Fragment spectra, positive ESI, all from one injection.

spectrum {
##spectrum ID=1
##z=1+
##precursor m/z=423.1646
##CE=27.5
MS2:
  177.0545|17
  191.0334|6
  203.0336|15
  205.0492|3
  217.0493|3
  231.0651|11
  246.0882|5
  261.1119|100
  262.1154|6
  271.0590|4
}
Ion C21H27O9+, likely [M+H]+ of C21H26O9; structure open. Likely class: Coumarins and derivatives. (p = 0.97).
Annotated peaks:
261.1119: C15H17O4+
231.0651: C13H11O4+
203.0336: C11H7O4+
191.0334: C10H7O4+
177.0545: C10H9O3+

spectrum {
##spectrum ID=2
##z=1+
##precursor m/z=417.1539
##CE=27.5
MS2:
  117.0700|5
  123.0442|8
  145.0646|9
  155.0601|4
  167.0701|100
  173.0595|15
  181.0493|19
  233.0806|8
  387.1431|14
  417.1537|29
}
Ion formula C22H25O8+; adduct and structure open. Likely class: Furanoid lignans. (p = 0.99).
Ranked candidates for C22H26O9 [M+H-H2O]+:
0.34 Ciwujiatone, COc1cc(C(=O)C2COC(c3cc(OC)c(O)c(OC)c3)C2CO)cc(OC)c1O
0.66 other
Annotated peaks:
417.1537: precursor
387.1431: C21H23O7+ loss of CH2O
233.0806: C13H13O4+
181.0493: C9H9O4+
173.0595: C11H9O2+
167.0701: C9H11O3+
145.0646: C10H9O+
123.0442: C7H7O2+
117.0700: C9H9+

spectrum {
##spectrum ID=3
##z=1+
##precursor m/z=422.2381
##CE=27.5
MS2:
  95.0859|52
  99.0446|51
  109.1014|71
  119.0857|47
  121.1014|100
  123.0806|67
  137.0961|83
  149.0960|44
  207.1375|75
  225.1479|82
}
Ion formula C19H36NO9+; adduct and structure open. (p = 0.99).
Annotated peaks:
225.1479: C13H21O3+
207.1375: C13H19O2+
149.0960: C10H13O+
137.0961: C9H13O+
123.0806: C8H11O+
121.1014: C9H13+
119.0857: C9H11+
109.1014: C8H13+
99.0446: C5H7O2+
95.0859: C7H11+

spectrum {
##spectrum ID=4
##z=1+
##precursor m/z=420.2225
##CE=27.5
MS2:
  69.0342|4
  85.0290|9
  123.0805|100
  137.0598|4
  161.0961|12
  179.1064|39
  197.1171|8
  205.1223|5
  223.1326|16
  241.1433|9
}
Ion C19H34NO9+, likely [M+NH4]+ of C19H30O9; structure open. (p = 0.99).
Annotated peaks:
241.1433: C13H21O4+
223.1326: C13H19O3+
205.1223: C13H17O2+
197.1171: C11H17O3+
179.1064: C11H15O2+
161.0961: C11H13O+
137.0598: C8H9O2+
123.0805: C8H11O+
85.0290: C4H5O2+
69.0342: C4H5O+

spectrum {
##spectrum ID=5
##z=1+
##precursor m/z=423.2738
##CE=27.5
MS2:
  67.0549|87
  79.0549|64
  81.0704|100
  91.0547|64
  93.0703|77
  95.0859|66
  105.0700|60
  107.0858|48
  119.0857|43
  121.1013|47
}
Ion formula C24H39O6+; adduct and structure open. (p = 0.99).
Annotated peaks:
121.1013: C9H13+
119.0857: C9H11+
107.0858: C8H11+
105.0700: C8H9+
95.0859: C7H11+
93.0703: C7H9+
91.0547: C7H7+
81.0704: C6H9+
79.0549: C6H7+
67.0549: C5H7+

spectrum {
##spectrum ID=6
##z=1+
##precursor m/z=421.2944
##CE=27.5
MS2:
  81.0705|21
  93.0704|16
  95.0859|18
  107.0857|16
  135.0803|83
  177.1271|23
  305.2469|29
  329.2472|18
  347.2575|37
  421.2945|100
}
Best ion formula, uncertain: C25H41O5+. (p = 0.77).
Annotated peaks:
421.2945: precursor
347.2575: C22H35O3+ loss of C3H6O2
329.2472: C22H33O2+ loss of C3H8O3
305.2469: C20H33O2+
177.1271: C12H17O+
135.0803: C9H11O+
107.0857: C8H11+
95.0859: C7H11+
93.0704: C7H9+
81.0705: C6H9+

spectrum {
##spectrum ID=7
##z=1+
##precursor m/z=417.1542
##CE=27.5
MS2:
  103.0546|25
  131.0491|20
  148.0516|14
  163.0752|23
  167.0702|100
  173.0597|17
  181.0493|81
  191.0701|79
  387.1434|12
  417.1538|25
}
Ion formula C22H25O8+; adduct and structure open. Likely class: Furanoid lignans. (p = 1.00).
Annotated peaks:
417.1538: precursor
387.1434: C21H23O7+ loss of CH2O
191.0701: C11H11O3+
181.0493: C9H9O4+
173.0597: C11H9O2+
167.0702: C9H11O3+
163.0752: C10H11O2+
148.0516: C9H8O2+•
131.0491: C9H7O+
103.0546: C8H7+

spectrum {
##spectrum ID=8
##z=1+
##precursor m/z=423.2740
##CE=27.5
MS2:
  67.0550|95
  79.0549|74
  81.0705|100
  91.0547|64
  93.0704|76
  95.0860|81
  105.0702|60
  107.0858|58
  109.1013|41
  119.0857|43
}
Ion formula C24H39O6+; adduct and structure open. (p = 0.99).
Annotated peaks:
119.0857: C9H11+
109.1013: C8H13+
107.0858: C8H11+
105.0702: C8H9+
95.0860: C7H11+
93.0704: C7H9+
91.0547: C7H7+
81.0705: C6H9+
79.0549: C6H7+
67.0550: C5H7+

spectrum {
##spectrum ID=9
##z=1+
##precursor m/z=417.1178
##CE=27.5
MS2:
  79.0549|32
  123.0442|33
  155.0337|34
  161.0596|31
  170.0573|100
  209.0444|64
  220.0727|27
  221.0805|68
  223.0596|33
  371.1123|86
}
Ion formula C21H21O9+; adduct and structure open. (p = 1.00).
Annotated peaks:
371.1123: C20H19O7+ loss of CH2O2
223.0596: C11H11O5+
221.0805: C12H13O4+
220.0727: C12H12O4+•
209.0444: C10H9O5+
170.0573: C8H10O4+•
161.0596: C10H9O2+
155.0337: C7H7O4+
123.0442: C7H7O2+
79.0549: C6H7+

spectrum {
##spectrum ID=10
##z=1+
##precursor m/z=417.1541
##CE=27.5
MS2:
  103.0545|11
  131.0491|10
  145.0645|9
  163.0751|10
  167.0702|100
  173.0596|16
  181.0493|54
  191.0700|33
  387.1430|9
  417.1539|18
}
Ion formula C22H25O8+; adduct and structure open. Likely class: Furanoid lignans. (p = 1.00).
Annotated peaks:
417.1539: precursor
387.1430: C21H23O7+ loss of CH2O
191.0700: C11H11O3+
181.0493: C9H9O4+
173.0596: C11H9O2+
167.0702: C9H11O3+
163.0751: C10H11O2+
145.0645: C10H9O+
131.0491: C9H7O+
103.0545: C8H7+

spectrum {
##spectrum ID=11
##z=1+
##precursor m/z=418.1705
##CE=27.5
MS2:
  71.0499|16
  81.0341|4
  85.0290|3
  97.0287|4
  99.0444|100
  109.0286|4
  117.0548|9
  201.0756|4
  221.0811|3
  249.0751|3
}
Best ion formula, uncertain: C18H28NO10+. (p = 0.79).
Ranked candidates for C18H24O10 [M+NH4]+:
0.10 C=CC=COC1OC(COC(C)=O)C(OC(C)=O)C(OC(C)=O)C1OC(C)=O
0.90 other
Annotated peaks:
117.0548: C5H9O3+
99.0444: C5H7O2+
71.0499: C4H7O+

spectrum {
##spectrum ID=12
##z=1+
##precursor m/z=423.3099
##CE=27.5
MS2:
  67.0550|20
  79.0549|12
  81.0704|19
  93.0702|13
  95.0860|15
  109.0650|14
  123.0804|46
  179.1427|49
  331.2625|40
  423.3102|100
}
Ion C25H43O5+, likely [M+H]+ of C25H42O5; structure open. (p = 0.82).
Ranked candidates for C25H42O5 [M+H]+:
0.16 CCCCCc1oc(C=CCCCCCCCCC(=O)OCC(O)CO)c(C)c1C (in silico)
0.84 other
Annotated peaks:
423.3102: precursor
331.2625: C22H35O2+ loss of C3H8O3
179.1427: C12H19O+
123.0804: C8H11O+
109.0650: C7H9O+
95.0860: C7H11+
93.0702: C7H9+
81.0704: C6H9+
79.0549: C6H7+
67.0550: C5H7+

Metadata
Study organism: Clematis chinensis
Acquired on: Q Exactive
Title: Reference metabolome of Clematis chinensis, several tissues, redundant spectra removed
